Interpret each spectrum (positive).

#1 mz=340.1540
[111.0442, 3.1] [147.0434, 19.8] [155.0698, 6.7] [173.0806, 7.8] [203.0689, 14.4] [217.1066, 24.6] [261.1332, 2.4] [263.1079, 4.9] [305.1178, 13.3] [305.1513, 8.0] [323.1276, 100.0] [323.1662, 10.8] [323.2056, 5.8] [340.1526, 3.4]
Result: Ion C20H22NO4+, likely [M+NH4]+ of C20H18O4; structure open. (p = 0.92). Observed at 27 s.
Annotated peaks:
m/z 340.1526 precursor
m/z 323.1276 C20H19O4+
m/z 305.1178 C20H17O3+
m/z 263.1079 C18H15O2+
m/z 203.0689 C12H11O3+
m/z 173.0806 C8H13O4+
m/z 155.0698 C8H11O3+
m/z 147.0434 C9H7O2+

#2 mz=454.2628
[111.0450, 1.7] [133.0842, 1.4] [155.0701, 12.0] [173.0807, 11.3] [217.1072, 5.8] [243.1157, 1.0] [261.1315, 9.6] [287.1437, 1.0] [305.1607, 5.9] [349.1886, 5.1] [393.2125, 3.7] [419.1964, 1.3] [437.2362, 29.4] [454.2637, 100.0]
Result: Ion formula C20H40NO10+; adduct and structure open. Likely class: Carboxylic acids and derivatives. (p = 0.99). Observed at 28 s.
Annotated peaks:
m/z 454.2637 precursor
m/z 437.2362 C20H37O10+
m/z 393.2125 C18H33O9+
m/z 261.1315 C12H21O6+
m/z 217.1072 C10H17O5+
m/z 173.0807 C8H13O4+
m/z 155.0701 C8H11O3+
m/z 111.0450 C6H7O2+

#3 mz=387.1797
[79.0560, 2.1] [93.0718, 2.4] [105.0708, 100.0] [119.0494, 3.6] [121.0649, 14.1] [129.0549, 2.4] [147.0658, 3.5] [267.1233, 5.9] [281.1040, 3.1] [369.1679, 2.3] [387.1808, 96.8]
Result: Ion C22H27O6+, likely [M+H]+ of C22H26O6; structure open. (p = 0.90). Observed at 38 s.
Annotated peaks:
m/z 387.1808 precursor
m/z 267.1233 C14H19O5+
m/z 121.0649 C8H9O+
m/z 105.0708 C8H9+
Chance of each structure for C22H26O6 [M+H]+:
51% Cc1ccc(C2OC3COC(c4ccc(C)cc4)OC3C(C(O)CO)O2)cc1
5% Cc1ccc(C2OCC(C3OC(c4ccc(C)cc4)OC3C(O)CO)O2)cc1
4% Cc1ccc(C2OCC(C(O)C(O)C3COC(c4ccc(C)cc4)O3)O2)cc1
40% not listed

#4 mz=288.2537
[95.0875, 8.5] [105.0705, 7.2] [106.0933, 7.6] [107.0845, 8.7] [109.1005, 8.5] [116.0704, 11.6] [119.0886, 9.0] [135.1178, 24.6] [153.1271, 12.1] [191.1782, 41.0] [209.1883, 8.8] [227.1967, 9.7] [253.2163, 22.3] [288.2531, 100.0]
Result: Ion formula C16H34NO3+; adduct and structure open. (p = 0.95). Observed at 55 s.
Annotated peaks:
m/z 288.2531 precursor
m/z 253.2163 C16H29O2+
m/z 209.1883 C14H25O+
m/z 191.1782 C14H23+
m/z 153.1271 C10H17O+
m/z 109.1005 C8H13+
m/z 107.0845 C8H11+
m/z 105.0705 C8H9+

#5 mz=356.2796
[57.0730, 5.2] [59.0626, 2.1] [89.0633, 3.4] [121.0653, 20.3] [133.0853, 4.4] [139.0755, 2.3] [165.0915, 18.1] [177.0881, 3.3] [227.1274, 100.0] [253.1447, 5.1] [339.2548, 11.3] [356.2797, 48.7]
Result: Ion formula C20H38NO4+; adduct and structure open. (p = 1.00). Observed at 79 s.
Annotated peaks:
m/z 356.2797 precursor
m/z 339.2548 C20H35O4+
m/z 227.1274 C12H19O4+
m/z 165.0915 C10H13O2+
m/z 121.0653 C8H9O+

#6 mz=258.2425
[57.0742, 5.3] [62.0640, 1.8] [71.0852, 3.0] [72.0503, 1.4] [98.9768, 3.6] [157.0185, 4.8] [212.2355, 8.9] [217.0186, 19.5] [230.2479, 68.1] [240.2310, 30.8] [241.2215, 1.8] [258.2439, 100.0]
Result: Ion C15H32NO2+, likely [M+H]+ of C15H31NO2; structure open. (p = 0.95). Observed at 80 s.
Annotated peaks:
m/z 258.2439 precursor
m/z 240.2310 C15H30NO+
m/z 230.2479 C14H32NO+
m/z 212.2355 C14H30N+
m/z 71.0852 C5H11+

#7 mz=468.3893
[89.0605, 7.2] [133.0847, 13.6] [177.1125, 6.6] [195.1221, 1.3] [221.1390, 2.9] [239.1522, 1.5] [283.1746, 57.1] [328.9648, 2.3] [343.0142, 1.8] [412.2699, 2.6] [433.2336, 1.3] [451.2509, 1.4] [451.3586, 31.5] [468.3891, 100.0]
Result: Ion C24H54NO7+, likely [M+NH4]+ of C24H50O7; structure open. (p = 0.98). Observed at 91 s.
Annotated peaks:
m/z 468.3891 precursor
m/z 451.3586 C24H51O7+
m/z 283.1746 C12H27O7+
Chance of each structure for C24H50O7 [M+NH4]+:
45% Hexaethylene glycol monododecyl ether, CCCCCCCCCCCCOCCOCCOCCOCCOCCOCCO
4% CCCCCCCCCCC(C)OCCOCCOCCOCCOCCOCCO (in silico)
3% CCCCCCCC(CCCC)OCCOCCOCCOCCOCCOCCO
48% not listed

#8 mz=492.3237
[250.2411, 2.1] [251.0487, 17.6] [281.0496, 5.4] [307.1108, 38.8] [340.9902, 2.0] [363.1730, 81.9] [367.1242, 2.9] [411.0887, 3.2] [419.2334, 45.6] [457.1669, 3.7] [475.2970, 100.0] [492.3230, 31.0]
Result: Ion C28H47NO4P+, likely [M+NH4]+ of C28H43O4P; structure open. Likely class: Organic phosphoric acids and derivatives. (p = 0.94). Observed at 92 s.
Annotated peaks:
m/z 492.3230 precursor
m/z 475.2970 C28H44O4P+
m/z 419.2334 C24H36O4P+
m/z 363.1730 C20H28O4P+
m/z 307.1108 C16H20O4P+
Chance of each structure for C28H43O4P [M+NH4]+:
42% bis(2,4-ditert-butylphenyl) hydrogen phosphate, CC(C)(C)c1ccc(OP(=O)(O)Oc2ccc(C(C)(C)C)cc2C(C)(C)C)c(C(C)(C)C)c1
58% not listed

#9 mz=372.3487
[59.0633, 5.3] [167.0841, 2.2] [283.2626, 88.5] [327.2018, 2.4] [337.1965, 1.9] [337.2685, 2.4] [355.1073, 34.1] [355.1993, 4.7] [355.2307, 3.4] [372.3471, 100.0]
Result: Ion formula C22H46NO3+; adduct and structure open. (p = 0.97). Observed at 100 s.
Annotated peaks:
m/z 372.3471 precursor
m/z 283.2626 C18H35O2+
Chance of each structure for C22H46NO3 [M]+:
30% 2-hexadecanoyloxyethyl-(2-hydroxyethyl)-dimethylazanium, CCCCCCCCCCCCCCCC(=O)OCC[N+](C)(C)CCO
70% not listed

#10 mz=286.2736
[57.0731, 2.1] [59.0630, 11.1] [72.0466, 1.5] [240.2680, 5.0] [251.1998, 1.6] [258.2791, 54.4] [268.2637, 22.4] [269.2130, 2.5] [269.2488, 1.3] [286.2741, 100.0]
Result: Ion C17H36NO2+, likely [M+H]+ of C17H35NO2; structure open. (p = 0.93). Observed at 123 s.
Annotated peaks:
m/z 286.2741 precursor
m/z 268.2637 C17H34NO+
m/z 258.2791 C16H36NO+
m/z 240.2680 C16H34N+

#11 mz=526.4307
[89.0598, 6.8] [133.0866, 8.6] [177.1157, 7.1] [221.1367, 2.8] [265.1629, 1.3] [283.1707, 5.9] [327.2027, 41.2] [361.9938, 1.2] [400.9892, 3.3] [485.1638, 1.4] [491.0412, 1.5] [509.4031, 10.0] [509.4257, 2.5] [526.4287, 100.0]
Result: Ion C27H60NO8+, likely [M+NH4]+ of C27H56O8; structure open. (p = 0.90). Observed at 135 s.
Annotated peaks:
m/z 526.4287 precursor
m/z 509.4031 C27H57O8+
m/z 327.2027 C14H31O8+

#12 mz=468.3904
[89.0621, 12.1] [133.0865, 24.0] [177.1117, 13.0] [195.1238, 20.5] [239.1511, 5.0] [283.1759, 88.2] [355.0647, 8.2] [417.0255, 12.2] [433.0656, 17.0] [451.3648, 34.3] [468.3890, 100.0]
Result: Ion C24H54NO7+, likely [M+NH4]+ of C24H50O7; structure open. (p = 0.96). Observed at 140 s.
Annotated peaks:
m/z 468.3890 precursor
m/z 451.3648 C24H51O7+
m/z 283.1759 C12H27O7+
m/z 195.1238 C8H19O5+
Chance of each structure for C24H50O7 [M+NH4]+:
45% Hexaethylene glycol monododecyl ether, CCCCCCCCCCCCOCCOCCOCCOCCOCCOCCO
4% CCCCCCCCCCC(C)OCCOCCOCCOCCOCCOCCO (in silico)
3% CCCCCCCC(CCCC)OCCOCCOCCOCCOCCOCCO
48% not listed

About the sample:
Sample metadata: material: lipid standards; method: positive ion mode; run type: standard
Title: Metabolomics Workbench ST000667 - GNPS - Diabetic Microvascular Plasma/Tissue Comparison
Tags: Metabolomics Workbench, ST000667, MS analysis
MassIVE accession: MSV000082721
